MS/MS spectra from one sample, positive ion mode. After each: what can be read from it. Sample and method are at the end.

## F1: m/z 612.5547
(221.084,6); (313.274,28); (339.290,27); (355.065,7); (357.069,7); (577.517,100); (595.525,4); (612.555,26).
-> Level 3: DG 16:0_18:1 | C37H70O5 | [M+NH4]+. Double-bond positions are not determined. It comes off at 484 s.
Fragment ions: 313.274 = C19H37O3+; 339.290 = C21H39O3+; 577.517 = C37H69O4+; 595.525 = C37H71O5+; 612.555 = C37H74NO5+ (precursor)

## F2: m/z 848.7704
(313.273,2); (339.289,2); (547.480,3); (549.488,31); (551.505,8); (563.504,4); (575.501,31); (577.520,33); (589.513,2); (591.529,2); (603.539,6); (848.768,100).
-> [M+NH4]+ of TG 50:2, C53H98O6 (rule-based lipid annotation). It comes off at 629 s.
Fragment ions: 313.273 = C19H37O3+; 339.289 = C21H39O3+; 549.488 = C35H65O4+; 551.505 = C35H67O4+; 563.504 = C36H67O4+; 575.501 = C37H67O4+; 577.520 = C37H69O4+; 591.529 = C38H71O4+; 848.768 = C53H102NO6+ (precursor)

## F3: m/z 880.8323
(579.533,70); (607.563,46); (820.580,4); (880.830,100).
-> Level 3: TG 52:0 | C55H106O6 | [M+NH4]+. Sum composition; the individual chains are not resolved. It comes off at 679 s.
Fragment ions: 579.533 = C37H71O4+; 607.563 = C39H75O4+; 880.830 = C55H110NO6+ (precursor)

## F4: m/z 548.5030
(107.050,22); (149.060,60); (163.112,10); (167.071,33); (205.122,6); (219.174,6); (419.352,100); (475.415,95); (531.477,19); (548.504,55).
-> The ion is C35H66NO3+. Class: Fatty Acyls. (p = 1.00). It comes off at 493 s.
Fragment ions: 107.050 = C7H7O+; 149.060 = C9H9O2+; 163.112 = C11H15O+; 167.071 = C9H11O3+; 205.122 = C13H17O2+; 219.174 = C15H23O+; 419.352 = C27H47O3+; 475.415 = C31H55O3+; 531.477 = C35H63O3+; 548.504 = C35H66NO3+ (precursor)

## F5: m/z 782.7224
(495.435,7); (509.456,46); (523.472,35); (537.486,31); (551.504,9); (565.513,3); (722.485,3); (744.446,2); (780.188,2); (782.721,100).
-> triacylglycerol; TG 45:0; C48H92O6; [M+NH4]+. It comes off at 613 s.
Fragment ions: 509.456 = C32H61O4+; 523.472 = C33H63O4+; 537.486 = C34H65O4+; 551.504 = C35H67O4+; 565.513 = C36H69O4+; 782.721 = C48H96NO6+ (precursor)

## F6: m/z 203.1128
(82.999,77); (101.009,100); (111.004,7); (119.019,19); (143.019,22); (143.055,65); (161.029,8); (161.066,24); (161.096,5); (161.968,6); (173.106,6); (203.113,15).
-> No confident match or formula. It comes off at 1078 s.

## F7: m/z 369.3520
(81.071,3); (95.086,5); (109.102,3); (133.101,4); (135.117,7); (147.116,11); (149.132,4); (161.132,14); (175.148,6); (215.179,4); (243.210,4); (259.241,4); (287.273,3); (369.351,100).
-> The ion is C27H45+. Class: Steroids and steroid derivatives. (p = 1.00). It comes off at 676 s.
Fragment ions: 81.071 = C6H9+; 95.086 = C7H11+; 109.102 = C8H13+; 133.101 = C10H13+; 135.117 = C10H15+; 147.116 = C11H15+; 149.132 = C11H17+; 161.132 = C12H17+; 175.148 = C13H19+; 215.179 = C16H23+; 243.210 = C18H27+; 259.241 = C19H31+; 287.273 = C21H35+; 369.351 = C27H45+ (precursor)

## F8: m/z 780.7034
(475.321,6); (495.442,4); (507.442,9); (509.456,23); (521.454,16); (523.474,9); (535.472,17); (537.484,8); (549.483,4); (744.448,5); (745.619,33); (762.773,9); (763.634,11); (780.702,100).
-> Level 3: TG 45:1 | C48H90O6 | [M+NH4]+. Only the total of carbons and double bonds is known. It comes off at 606 s.
Fragment ions: 495.442 = C31H59O4+; 507.442 = C32H59O4+; 509.456 = C32H61O4+; 521.454 = C33H61O4+; 523.474 = C33H63O4+; 535.472 = C34H63O4+; 537.484 = C34H65O4+; 549.483 = C35H65O4+; 780.702 = C48H94NO6+ (precursor)

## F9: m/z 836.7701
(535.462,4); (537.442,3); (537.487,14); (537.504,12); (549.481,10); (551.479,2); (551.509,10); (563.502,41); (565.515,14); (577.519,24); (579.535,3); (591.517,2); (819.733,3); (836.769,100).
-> Lipid: TG 49:1 (C52H98O6, [M+NH4]+). It comes off at 633 s.
Fragment ions: 537.487 = C34H65O4+; 563.502 = C36H67O4+; 565.515 = C36H69O4+; 577.519 = C37H69O4+; 579.535 = C37H71O4+; 836.769 = C52H102NO6+ (precursor)

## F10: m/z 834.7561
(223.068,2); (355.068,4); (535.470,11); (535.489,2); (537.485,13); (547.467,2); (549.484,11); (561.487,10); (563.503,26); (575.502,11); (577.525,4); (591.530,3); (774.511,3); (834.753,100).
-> Lipid: TG 49:2 (C52H96O6, [M+NH4]+). Sum composition; the individual chains are not resolved. It comes off at 625 s.
Fragment ions: 535.470 = C34H63O4+; 537.485 = C34H65O4+; 547.467 = C35H63O4+; 549.484 = C35H65O4+; 561.487 = C36H65O4+; 563.503 = C36H67O4+; 575.502 = C37H67O4+; 591.530 = C38H71O4+; 834.753 = C52H100NO6+ (precursor)

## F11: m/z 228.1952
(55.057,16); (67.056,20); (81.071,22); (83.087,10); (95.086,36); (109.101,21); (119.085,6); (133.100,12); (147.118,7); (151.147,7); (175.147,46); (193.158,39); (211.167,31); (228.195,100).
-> The ion is C13H26NO2+. Class: Fatty Acyls. (p = 1.00). It comes off at 1095 s.
Fragment ions: 95.086 = C7H11+; 109.101 = C8H13+; 119.085 = C9H11+; 133.100 = C10H13+; 151.147 = C11H19+; 175.147 = C13H19+; 193.158 = C13H21O+; 211.167 = C13H23O2+; 228.195 = C13H26NO2+ (precursor)

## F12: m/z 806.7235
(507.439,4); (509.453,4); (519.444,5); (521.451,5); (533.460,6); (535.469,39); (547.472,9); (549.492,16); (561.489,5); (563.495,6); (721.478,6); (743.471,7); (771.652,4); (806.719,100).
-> Lipid: TG 47:2 (C50H92O6, [M+NH4]+). It comes off at 608 s.
Fragment ions: 507.439 = C32H59O4+; 509.453 = C32H61O4+; 535.469 = C34H63O4+; 547.472 = C35H63O4+; 561.489 = C36H65O4+; 806.719 = C50H96NO6+ (precursor)

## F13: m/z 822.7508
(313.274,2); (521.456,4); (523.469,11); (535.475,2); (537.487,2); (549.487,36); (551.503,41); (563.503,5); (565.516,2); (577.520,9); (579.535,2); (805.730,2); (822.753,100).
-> triacylglycerol; TG 48:1; C51H96O6; [M+NH4]+. It comes off at 628 s.
Fragment ions: 313.274 = C19H37O3+; 521.456 = C33H61O4+; 523.469 = C33H63O4+; 535.475 = C34H63O4+; 537.487 = C34H65O4+; 549.487 = C35H65O4+; 551.503 = C35H67O4+; 563.503 = C36H67O4+; 565.516 = C36H69O4+; 577.520 = C37H69O4+; 579.535 = C37H71O4+; 805.730 = C51H97O6+; 822.753 = C51H100NO6+ (precursor)

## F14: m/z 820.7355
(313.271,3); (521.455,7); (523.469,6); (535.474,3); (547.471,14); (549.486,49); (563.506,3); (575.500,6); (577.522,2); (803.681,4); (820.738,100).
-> [M+NH4]+ of TG 48:2, C51H94O6 (rule-based lipid annotation). It comes off at 616 s.
Fragment ions: 313.271 = C19H37O3+; 521.455 = C33H61O4+; 523.469 = C33H63O4+; 535.474 = C34H63O4+; 547.471 = C35H63O4+; 549.486 = C35H65O4+; 563.506 = C36H67O4+; 575.500 = C37H67O4+; 577.522 = C37H69O4+; 820.738 = C51H98NO6+ (precursor)

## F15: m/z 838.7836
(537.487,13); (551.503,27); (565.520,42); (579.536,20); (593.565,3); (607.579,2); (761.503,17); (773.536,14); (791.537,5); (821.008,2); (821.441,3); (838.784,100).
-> [M+NH4]+ of TG 49:0, C52H100O6 (rule-based lipid annotation). It comes off at 646 s.
Fragment ions: 537.487 = C34H65O4+; 551.503 = C35H67O4+; 565.520 = C36H69O4+; 579.536 = C37H71O4+; 838.784 = C52H104NO6+ (precursor)

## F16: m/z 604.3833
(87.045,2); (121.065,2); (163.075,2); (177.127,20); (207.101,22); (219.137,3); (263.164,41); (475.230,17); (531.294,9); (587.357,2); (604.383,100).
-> Cc1cc(CCC(=O)OCCOCCOCCOC(=O)CCc2cc(C)c(O)c(C(C)(C)C)c2)cc(C(C)(C)C)c1O or a close isomer (C34H50O8, [M+NH4]+). Class: Benzene and substituted derivatives. (p = 0.96). It comes off at 1150 s.
Fragment ions: 87.045 = C4H7O2+; 121.065 = C8H9O+; 163.075 = C10H11O2+; 177.127 = C12H17O+; 207.101 = C12H15O3+; 219.137 = C14H19O2+; 263.164 = C16H23O3+; 475.230 = C26H35O8+; 531.294 = C30H43O8+; 587.357 = C34H51O8+; 604.383 = C34H54NO8+ (precursor)
Candidates for C34H50O8 [M+NH4]+, with the chance of each: 42% Cc1cc(CCC(=O)OCCOCCOCCOC(=O)CCc2cc(C)c(O)c(C(C)(C)C)c2)cc(C(C)(C)C)c1O; 5% Cc1cc(O)c(C(C)(C)C)cc1CCC(=O)OCCOCCOCCOC(=O)CCc1cc(C(C)(C)C)c(O)cc1C; 53% none of these

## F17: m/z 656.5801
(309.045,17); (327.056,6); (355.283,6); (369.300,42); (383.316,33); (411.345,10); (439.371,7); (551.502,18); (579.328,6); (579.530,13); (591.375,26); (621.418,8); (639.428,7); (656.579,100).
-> triacylglycerol; TG 36:0; C39H74O6; [M+NH4]+. Only the total of carbons and double bonds is known. It comes off at 535 s.
Fragment ions: 355.283 = C21H39O4+; 369.300 = C22H41O4+; 383.316 = C23H43O4+; 411.345 = C25H47O4+; 551.502 = C35H67O4+; 579.530 = C37H71O4+; 656.579 = C39H78NO6+ (precursor)

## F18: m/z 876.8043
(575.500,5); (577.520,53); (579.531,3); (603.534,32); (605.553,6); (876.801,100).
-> triacylglycerol; TG 52:2; C55H102O6; [M+NH4]+. Sum composition; the individual chains are not resolved. It comes off at 643 s.
Fragment ions: 575.500 = C37H67O4+; 577.520 = C37H69O4+; 579.531 = C37H71O4+; 603.534 = C39H71O4+; 605.553 = C39H73O4+; 876.801 = C55H106NO6+ (precursor)

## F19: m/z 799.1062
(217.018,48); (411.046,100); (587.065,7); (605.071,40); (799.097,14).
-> Not annotated. It comes off at 613 s.

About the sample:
Run details: method: positive ion mode; run type: standard; material: lipid standards
Project: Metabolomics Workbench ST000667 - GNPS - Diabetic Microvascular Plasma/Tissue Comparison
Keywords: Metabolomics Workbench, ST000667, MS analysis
